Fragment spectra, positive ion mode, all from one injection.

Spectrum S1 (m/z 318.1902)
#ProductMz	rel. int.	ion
95.085	5	C7H11+
97.065	46	C6H9O+
99.044	100	C5H7O2+
101.060	13	C5H9O2+
109.065	5	C7H9O+
111.044	7	C6H7O2+
113.060	9	C6H9O2+
115.075	37	C6H11O2+
123.080	7	C8H11O+ (C7H17NO5 lost)
127.076	7	C7H11O2+ (C8H17NO4 lost)
137.096	5	C9H13O+ (C6H15NO5 lost)
141.091	8	C8H13O2+ (C7H15NO4 lost)
145.050	6	C6H9O4+ (C9H19NO2 lost)
157.086	43	C8H13O3+ (C7H15NO3 lost)
Interpretation: Likely formula C15H24O6 ([M+NH4]+, ion C15H28NO6+). (p = 0.93). RT = 0.3 min

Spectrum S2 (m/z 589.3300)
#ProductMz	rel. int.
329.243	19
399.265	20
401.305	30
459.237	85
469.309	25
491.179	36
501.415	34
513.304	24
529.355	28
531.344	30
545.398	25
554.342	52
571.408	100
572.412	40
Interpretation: Unknown. RT = 0.7 min

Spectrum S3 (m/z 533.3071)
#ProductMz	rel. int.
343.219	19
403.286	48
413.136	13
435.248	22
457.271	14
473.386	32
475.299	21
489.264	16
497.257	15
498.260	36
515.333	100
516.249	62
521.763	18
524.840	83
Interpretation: Unassigned. RT = 0.8 min

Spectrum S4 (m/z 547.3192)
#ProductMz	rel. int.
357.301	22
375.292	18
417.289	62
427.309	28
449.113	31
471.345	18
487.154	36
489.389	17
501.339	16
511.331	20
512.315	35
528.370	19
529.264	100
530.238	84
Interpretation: No confident match or formula. RT = 0.8 min

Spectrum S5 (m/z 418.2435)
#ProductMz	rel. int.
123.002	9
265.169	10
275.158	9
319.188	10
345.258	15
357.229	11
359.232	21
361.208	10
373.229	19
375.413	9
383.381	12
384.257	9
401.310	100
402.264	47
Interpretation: Unknown. RT = 1.1 min

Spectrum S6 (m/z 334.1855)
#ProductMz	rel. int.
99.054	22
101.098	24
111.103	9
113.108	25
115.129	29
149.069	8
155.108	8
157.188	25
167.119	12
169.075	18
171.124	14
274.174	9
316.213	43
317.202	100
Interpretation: Not annotated. RT = 1.2 min

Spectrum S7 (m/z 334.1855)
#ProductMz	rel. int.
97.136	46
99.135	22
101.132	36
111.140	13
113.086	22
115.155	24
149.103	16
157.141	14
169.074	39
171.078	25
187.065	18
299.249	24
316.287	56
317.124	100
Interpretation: No annotation. RT = 1.3 min

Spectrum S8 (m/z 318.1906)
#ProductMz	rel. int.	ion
95.085	6	C7H11+
97.065	39	C6H9O+
99.044	100	C5H7O2+
101.060	13	C5H9O2+
109.065	7	C7H9O+
111.080	6	C7H11O+
113.060	11	C6H9O2+
115.075	34	C6H11O2+
123.080	9	C8H11O+ (C7H17NO5 lost)
141.091	8	C8H13O2+ (C7H15NO4 lost)
145.049	6	C6H9O4+ (C9H19NO2 lost)
157.086	37	C8H13O3+ (C7H15NO3 lost)
169.086	5	C9H13O3+ (C6H15NO3 lost)
318.190	8	precursor
Interpretation: Likely formula C15H24O6 ([M+NH4]+, ion C15H28NO6+). (p = 0.93). RT = 1.3 min

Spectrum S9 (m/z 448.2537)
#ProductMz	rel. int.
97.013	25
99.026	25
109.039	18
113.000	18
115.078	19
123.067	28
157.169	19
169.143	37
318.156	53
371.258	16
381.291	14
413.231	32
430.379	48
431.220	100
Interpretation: No annotation. RT = 1.4 min

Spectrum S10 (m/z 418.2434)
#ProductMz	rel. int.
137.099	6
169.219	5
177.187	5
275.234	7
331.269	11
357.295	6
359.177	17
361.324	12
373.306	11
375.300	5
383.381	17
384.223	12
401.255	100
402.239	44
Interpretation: Unknown. RT = 1.4 min

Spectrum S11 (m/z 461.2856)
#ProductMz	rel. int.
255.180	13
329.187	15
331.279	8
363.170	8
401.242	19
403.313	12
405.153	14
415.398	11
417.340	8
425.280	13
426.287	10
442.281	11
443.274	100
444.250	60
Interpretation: No annotation. RT = 1.5 min

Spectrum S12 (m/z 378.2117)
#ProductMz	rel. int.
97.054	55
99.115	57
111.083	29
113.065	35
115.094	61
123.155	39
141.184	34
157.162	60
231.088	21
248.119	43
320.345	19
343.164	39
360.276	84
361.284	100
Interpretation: No confident match or formula. RT = 1.5 min

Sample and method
Species: Homo sapiens
MS platform: LTQ Orbitrap Velos
Extract: chloroform/methanol lipid phase (MPLEx)
Material: hepatocarcinoma cell line cells
Time: 72 h
Method: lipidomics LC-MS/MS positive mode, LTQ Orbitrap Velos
Treatment: mock infection (no virus)
Study: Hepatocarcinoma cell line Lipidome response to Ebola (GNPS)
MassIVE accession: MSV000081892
